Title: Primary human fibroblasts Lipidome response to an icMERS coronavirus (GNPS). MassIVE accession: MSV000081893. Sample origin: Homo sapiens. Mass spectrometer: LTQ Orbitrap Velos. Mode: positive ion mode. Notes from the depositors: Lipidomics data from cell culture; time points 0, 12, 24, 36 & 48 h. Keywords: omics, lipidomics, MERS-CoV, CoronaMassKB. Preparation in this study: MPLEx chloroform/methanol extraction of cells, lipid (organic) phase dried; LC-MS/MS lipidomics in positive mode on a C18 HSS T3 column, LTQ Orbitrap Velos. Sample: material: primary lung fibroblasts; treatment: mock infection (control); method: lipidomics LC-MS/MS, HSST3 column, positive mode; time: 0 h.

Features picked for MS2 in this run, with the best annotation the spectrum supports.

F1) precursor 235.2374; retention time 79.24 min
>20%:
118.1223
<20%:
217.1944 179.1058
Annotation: Ion formula C12H31N2O2+; adduct and structure open.
Peak assignments: 118.1223 C6H16NO+

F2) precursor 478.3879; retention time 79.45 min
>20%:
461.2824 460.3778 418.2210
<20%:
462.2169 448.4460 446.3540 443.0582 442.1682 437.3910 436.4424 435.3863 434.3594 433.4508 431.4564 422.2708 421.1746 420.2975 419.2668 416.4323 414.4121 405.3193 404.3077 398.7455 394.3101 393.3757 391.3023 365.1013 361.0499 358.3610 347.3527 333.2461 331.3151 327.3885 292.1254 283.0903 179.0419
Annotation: Ion formula C29H52NO4+; adduct and structure open.
Peak assignments: 434.3594 C27H48NO3+ loss of C2H4O | 460.3778 C29H50NO3+ loss of H2O

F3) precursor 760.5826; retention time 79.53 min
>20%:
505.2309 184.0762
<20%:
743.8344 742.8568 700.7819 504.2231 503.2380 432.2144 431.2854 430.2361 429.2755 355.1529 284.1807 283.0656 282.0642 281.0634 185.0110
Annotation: Ion C42H83NO8P+, likely [M+H]+ of C42H82NO8P; structure open.
Peak assignments: 184.0762 C12H10NO+ | 282.0642 C13H15O5P+• | 429.2755 C23H42O5P+

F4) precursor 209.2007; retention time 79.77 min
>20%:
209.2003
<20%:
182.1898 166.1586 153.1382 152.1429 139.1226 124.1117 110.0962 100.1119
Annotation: Ion C13H25N2+, likely [M+H]+ of C13H24N2; structure open.
Peak assignments: 100.1119 C6H14N+ | 110.0962 C7H12N+ loss of C6H13N | 124.1117 C8H14N+ loss of C5H11N | 139.1226 C8H15N2+ loss of C5H10 | 152.1429 C10H18N+ loss of C3H7N | 153.1382 C9H17N2+ loss of C4H8 | 166.1586 C11H20N+ loss of C2H5N | 182.1898 C12H24N+ loss of HCN | 209.2003 C13H25N2+ (precursor)

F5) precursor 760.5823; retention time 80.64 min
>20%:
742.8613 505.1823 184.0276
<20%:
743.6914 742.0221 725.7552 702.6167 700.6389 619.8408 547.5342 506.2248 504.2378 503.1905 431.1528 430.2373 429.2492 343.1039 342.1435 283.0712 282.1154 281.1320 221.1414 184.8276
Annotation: Ion formula C42H83NO8P+; adduct and structure open.
Peak assignments: 184.0276 C8H9O3P+• | 283.0712 C13H16O5P+
